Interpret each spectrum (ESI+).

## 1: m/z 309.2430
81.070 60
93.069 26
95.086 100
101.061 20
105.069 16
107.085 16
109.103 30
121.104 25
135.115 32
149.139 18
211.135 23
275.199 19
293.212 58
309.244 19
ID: Ion formula C19H33O3+; adduct and structure open. Estimated probability 0.96. Observed at 5.5 min.

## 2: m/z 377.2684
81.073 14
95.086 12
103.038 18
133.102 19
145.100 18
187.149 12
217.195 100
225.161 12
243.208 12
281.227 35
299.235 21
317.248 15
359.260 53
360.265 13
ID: Ion formula C23H37O4+; adduct and structure open. Estimated probability 0.99. Observed at 5.7 min.
Structure candidates for C23H36O4 [M+H]+, most likely first: CC(=O)OC1CCC2(C)C(CCC3C2CCC2(C)C3CCC2(O)C(C)=O)C1 (7%); CC(=O)OCC(=O)C1CCC2C3CCC4CC(O)CCC4(C)C3CCC12C (6%); COC(=O)C1(C)CCCC2(C)C1CCC1(C)C3CCC(=O)OC3(C)CCC12 (4%); none of these (83%)

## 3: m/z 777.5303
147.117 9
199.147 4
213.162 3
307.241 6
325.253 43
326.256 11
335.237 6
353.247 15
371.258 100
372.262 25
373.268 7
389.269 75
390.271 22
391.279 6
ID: Ion formula C48H73O8+; adduct and structure open. Class: Steroids and steroid derivatives. Estimated probability 1.00. Observed at 5.0 min.

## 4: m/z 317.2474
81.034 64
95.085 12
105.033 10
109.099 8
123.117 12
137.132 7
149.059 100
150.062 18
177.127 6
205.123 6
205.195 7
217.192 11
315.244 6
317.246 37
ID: Ion formula probably C21H33O2+. Estimated probability 0.83. Observed at 5.5 min.

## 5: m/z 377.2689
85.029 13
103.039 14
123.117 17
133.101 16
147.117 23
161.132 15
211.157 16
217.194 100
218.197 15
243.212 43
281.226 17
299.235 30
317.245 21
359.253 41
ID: Ion formula C23H37O4+; adduct and structure open. Estimated probability 0.97. Observed at 5.7 min.
Structure candidates for C23H36O4 [M+H]+, most likely first: CC(=O)OCC(=O)C1CCC2C3CCC4CC(O)CCC4(C)C3CCC12C (14%); CC(=O)OCC12CCC3C(CCC4CC(O)CCC43C)C1CCC2C(C)=O (8%); 3-Acetyl-5alpha-androstane-3beta,17beta-diol 3-acetate, CC(=O)OC1(C(C)=O)CCC2(C)C(CCC3C4CCC(O)C4(C)CCC32)C1 (7%); none of these (71%)

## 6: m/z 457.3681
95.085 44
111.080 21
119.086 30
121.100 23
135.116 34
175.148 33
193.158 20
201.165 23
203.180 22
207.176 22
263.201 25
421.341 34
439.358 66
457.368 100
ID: Ion C30H49O3+, likely [M+H]+ of C30H48O3; structure open. Estimated probability 0.92. Observed at 5.6 min.

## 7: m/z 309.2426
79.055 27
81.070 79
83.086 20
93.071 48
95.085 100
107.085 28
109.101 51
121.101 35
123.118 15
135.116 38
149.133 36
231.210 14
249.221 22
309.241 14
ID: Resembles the [M+H-H2O]+ spectrum of Avocadene 1-acetate (C=CCCCCCCCCCCCC(O)CC(O)COC(C)=O, m/z 311.2581); the precursor differs by -H2. That gives C19H33O3+. The formula is firmer than the structure. Observed at 5.7 min.

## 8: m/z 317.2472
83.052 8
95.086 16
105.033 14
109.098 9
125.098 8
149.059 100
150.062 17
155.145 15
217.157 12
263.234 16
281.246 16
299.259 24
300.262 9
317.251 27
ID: Ion formula C21H33O2+; adduct and structure open. Estimated probability 0.97. Observed at 5.4 min.

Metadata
Organism: Homo sapiens
MS platform: maXis
Study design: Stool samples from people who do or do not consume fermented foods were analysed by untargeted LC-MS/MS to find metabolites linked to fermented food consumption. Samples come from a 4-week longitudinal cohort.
Run details: material: feces
Project: Danone fermentation study
Keywords: fecal, fermentation, fermented foods
